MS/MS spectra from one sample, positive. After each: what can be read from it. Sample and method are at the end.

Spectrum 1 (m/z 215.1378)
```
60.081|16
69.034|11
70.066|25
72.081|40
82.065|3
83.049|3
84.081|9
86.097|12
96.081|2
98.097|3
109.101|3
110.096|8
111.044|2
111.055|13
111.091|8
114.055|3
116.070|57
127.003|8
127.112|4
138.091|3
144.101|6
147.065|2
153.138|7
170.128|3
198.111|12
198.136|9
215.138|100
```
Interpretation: Ion formula C10H19N2O3+; adduct and structure open. Confidence 0.98. Elutes at 1.7 min.
Assigned peaks: 215.138 C10H19N2O3+ (precursor); 198.111 C10H16NO3+ (loss of NH3); 153.138 C9H17N2+ (loss of CH2O3); 144.101 C7H14NO2+ (loss of C3H5NO); 138.091 C8H12NO+ (loss of C2H7NO2); 127.112 C8H15O+ (loss of C2H4N2O2); 116.070 C5H10NO2+ (loss of C5H9NO); 114.055 C5H8NO2+ (loss of C5H11NO); 111.091 C6H11N2+ (loss of C4H8O3); 111.055 C5H7N2O+ (loss of C5H12O2); 111.044 C6H7O2+ (loss of C4H12N2O); 110.096 C7H12N+ (loss of C3H7NO3); 109.101 C8H13+ (loss of C2H6N2O3); 98.097 C6H12N+ (loss of C4H7NO3); 96.081 C6H10N+ (loss of C4H9NO3); 86.097 C5H12N+ (loss of C5H7NO3); 84.081 C5H10N+ (loss of C5H9NO3); 83.049 C5H7O+ (loss of C5H12N2O2); 82.065 C5H8N+ (loss of C5H11NO3); 72.081 C4H10N+ (loss of C6H9NO3); 70.066 C4H8N+ (loss of C6H11NO3); 69.034 C4H5O+ (loss of C6H14N2O2); 60.081 C3H10N+ (loss of C7H9NO3)

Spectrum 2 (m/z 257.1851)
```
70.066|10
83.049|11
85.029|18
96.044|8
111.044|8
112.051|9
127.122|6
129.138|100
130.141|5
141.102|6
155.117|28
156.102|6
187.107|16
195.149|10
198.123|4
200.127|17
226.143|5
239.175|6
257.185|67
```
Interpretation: Ion C13H25N2O3+, likely [M+H]+ of C13H24N2O3; structure open. Confidence 0.92. Elutes at 1.4 min.
Assigned peaks: 257.185 C13H25N2O3+ (precursor); 239.175 C13H23N2O2+ (loss of H2O); 226.143 C12H20NO3+ (loss of CH5N); 200.127 C10H18NO3+ (loss of C3H7N); 195.149 C11H19N2O+ (loss of C2H6O2); 187.107 C8H15N2O3+ (loss of C5H10); 156.102 C8H14NO2+ (loss of C5H11NO); 155.117 C8H15N2O+ (loss of C5H10O2); 141.102 C7H13N2O+ (loss of C6H12O2); 129.138 C7H17N2+ (loss of C6H8O3); 127.122 C7H15N2+ (loss of C6H10O3); 111.044 C6H7O2+ (loss of C7H18N2O); 96.044 C5H6NO+ (loss of C8H19NO2); 85.029 C4H5O2+ (loss of C9H20N2O); 83.049 C5H7O+ (loss of C8H18N2O2); 70.066 C4H8N+ (loss of C9H17NO3)

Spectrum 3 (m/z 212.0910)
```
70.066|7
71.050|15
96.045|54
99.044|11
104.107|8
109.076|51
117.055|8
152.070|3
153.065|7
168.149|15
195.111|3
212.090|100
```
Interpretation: Ion formula C10H14NO4+; adduct and structure open. Confidence 0.94. Elutes at 1.4 min.
Ranked candidates for C10H13NO4 [M+H]+: O=Cc1cccn1C1CC(O)C(CO)O1 (21%); 1-[4-hydroxy-5-(hydroxymethyl)oxolan-2-yl]pyridin-4-one, O=c1ccn(C2CC(O)C(CO)O2)cc1 (4%); something else (75%)
Assigned peaks: 212.090 C10H14NO4+ (precursor); 117.055 C5H9O3+ (loss of C5H5NO); 99.044 C5H7O2+ (loss of C5H7NO2); 96.045 C5H6NO+ (loss of C5H8O3); 71.050 C4H7O+ (loss of C6H7NO3); 70.066 C4H8N+ (loss of C6H6O4)

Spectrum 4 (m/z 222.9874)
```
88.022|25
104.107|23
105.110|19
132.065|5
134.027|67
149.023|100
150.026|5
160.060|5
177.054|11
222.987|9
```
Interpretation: Unknown. Elutes at 1.4 min.

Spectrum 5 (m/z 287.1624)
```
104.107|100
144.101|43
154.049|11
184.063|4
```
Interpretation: Unknown. Elutes at 1.7 min.

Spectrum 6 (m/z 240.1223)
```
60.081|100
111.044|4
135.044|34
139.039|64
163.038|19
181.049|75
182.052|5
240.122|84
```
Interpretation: Ion formula C12H18NO4+; adduct and structure open. Class: Carboxylic acids and derivatives. Confidence 1.00. Elutes at 1.6 min.
Assigned peaks: 240.122 C12H18NO4+ (precursor); 181.049 C9H9O4+ (loss of C3H9N); 163.038 C9H7O3+ (loss of C3H11NO); 139.039 C7H7O3+ (loss of C5H11NO); 135.044 C8H7O2+ (loss of C4H11NO2); 111.044 C6H7O2+ (loss of C6H11NO2); 60.081 C3H10N+ (loss of C9H8O4)

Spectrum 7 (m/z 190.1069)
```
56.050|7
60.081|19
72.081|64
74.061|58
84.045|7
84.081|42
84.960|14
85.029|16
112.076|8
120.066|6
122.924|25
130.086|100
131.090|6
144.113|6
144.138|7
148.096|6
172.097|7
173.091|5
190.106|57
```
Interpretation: Unknown. Elutes at 1.4 min.

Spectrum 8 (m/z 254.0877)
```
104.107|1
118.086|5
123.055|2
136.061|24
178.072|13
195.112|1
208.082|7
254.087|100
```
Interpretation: Ion formula C9H12N5O4+; adduct and structure open. Class: Imidazopyrimidines. Confidence 1.00. Elutes at 1.4 min.
Assigned peaks: 254.087 C9H12N5O4+ (precursor); 208.082 C8H10N5O2+ (loss of CH2O2); 178.072 C7H8N5O+ (loss of C2H4O3); 123.055 C6H7N2O+ (loss of C3H5N3O3)

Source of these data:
Organisms in the study include: Bacteria, Fungi
Instrument: Q Exactive Plus
Setting: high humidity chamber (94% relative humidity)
Material: building material coupon swab
Project: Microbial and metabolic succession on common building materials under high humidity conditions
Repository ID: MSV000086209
